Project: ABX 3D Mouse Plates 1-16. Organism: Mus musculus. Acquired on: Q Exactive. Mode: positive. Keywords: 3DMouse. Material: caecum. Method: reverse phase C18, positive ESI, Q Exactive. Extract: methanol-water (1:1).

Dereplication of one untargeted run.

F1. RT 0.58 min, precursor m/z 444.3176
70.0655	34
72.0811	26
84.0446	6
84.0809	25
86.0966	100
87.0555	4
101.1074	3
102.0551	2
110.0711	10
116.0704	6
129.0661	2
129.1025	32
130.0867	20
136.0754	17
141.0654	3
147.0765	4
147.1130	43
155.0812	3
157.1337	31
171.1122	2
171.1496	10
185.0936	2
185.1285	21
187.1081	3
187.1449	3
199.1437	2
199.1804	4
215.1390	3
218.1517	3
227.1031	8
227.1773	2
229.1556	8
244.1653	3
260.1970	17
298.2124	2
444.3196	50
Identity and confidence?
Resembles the [M+H]+ spectrum of isoleucylisoleucyllysine (CCC(C)C(N)C(=O)NC(C(=O)NC(CCCCN)C(=O)O)C(C)CC, m/z 373.2809); the precursor differs by +C3H5NO. Likely C21H41N5O5, observed as [M+H]+. Treat the relationship as a lead only.
Peaks:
  70.0655 C4H8N+
  72.0811 C4H10N+
  84.0446 C4H6NO+
  84.0809 C5H10N+
  86.0966 C5H12N+
  101.1074 C5H13N2+
  102.0551 C4H8NO2+
  110.0711 C5H8N3+
  116.0704 C5H10NO2+
  129.1025 C6H13N2O+
  130.0867 C6H12NO2+
  136.0754 C8H10NO+
  147.1130 C6H15N2O2+
  155.0812 C7H11N2O2+
  157.1337 C8H17N2O+
  187.1081 C8H15N2O3+
  199.1804 C11H23N2O+
  260.1970 C12H26N3O3+
  298.2124 C15H28N3O3+
  444.3196 C21H42N5O5+ (precursor)

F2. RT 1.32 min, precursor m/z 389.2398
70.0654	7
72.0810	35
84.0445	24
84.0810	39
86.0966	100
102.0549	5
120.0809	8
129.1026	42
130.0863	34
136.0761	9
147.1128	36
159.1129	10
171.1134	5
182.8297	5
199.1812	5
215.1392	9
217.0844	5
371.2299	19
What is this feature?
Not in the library, but it fragments like isoleucyl-lysine (CCC(C)C(N)C(=O)NC(CCCCN)C(=O)O) offset by +129.0426 = +C5H7NO3. So [M+H]+ of C17H32N4O6. The scaffold is a hypothesis.
Peaks:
  70.0654 C4H8N+
  72.0810 C4H10N+
  84.0445 C4H6NO+
  84.0810 C5H10N+
  86.0966 C5H12N+
  102.0549 C4H8NO2+
  120.0809 C8H10N+
  129.1026 C6H13N2O+
  130.0863 C6H12NO2+
  147.1128 C6H15N2O2+
  215.1392 C10H19N2O3+
  371.2299 C17H31N4O5+

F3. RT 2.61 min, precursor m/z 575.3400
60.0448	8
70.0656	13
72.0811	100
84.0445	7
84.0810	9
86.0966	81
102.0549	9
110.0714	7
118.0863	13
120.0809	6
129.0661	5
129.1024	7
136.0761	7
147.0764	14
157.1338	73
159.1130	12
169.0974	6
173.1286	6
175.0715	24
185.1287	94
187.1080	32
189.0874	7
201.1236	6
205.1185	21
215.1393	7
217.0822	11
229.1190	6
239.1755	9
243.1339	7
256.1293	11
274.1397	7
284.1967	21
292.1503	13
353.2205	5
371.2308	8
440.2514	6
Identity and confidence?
Ion C25H47N6O9+, likely [M+H]+ of C25H46N6O9; structure open. Class: Polypeptides.
Ranked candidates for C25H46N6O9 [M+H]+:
  CC(C)CC(NC(=O)C(C)N)C(=O)NC(C(=O)NC(CO)C(=O)NC(CO)C(=O)NC(C(=O)O)C(C)C)C(C)C (in silico) 15%
  something else 85%
Peaks:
  60.0448 C2H6NO+
  70.0656 C4H8N+
  72.0811 C4H10N+
  84.0445 C4H6NO+
  84.0810 C5H10N+
  86.0966 C5H12N+
  102.0549 C4H8NO2+
  110.0714 C5H8N3+
  118.0863 C5H12NO2+
  120.0809 C8H10N+
  129.0661 C5H9N2O2+
  129.1024 C6H13N2O+
  136.0761 C8H10NO+
  147.0764 C5H11N2O3+
  157.1338 C8H17N2O+
  159.1130 C7H15N2O2+
  169.0974 C8H13N2O2+
  173.1286 C8H17N2O2+
  175.0715 C6H11N2O4+
  185.1287 C9H17N2O2+
  187.1080 C8H15N2O3+
  189.0874 C7H13N2O4+
  201.1236 C9H17N2O3+
  205.1185 C8H17N2O4+
  215.1393 C10H19N2O3+
  217.0822 C8H13N2O5+
  239.1755 C13H23N2O2+
  243.1339 C11H19N2O4+
  256.1293 C11H18N3O4+
  274.1397 C11H20N3O5+
  284.1967 C14H26N3O3+
  292.1503 C11H22N3O6+
  440.2514 C20H34N5O6+

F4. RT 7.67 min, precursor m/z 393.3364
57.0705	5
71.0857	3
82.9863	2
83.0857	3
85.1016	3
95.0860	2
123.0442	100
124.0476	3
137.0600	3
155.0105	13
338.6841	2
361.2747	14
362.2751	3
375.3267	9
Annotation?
Ion C25H45O3+, likely [M+H]+ of C25H44O3; structure open.
Ranked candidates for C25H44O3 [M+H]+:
  5-(2-hydroxynonadecyl)benzene-1,3-diol, CCCCCCCCCCCCCCCCCC(O)Cc1cc(O)cc(O)c1 (in silico) 10%
  something else 90%
Peaks:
  57.0705 C4H9+
  123.0442 C7H7O2+
  375.3267 C25H43O2+
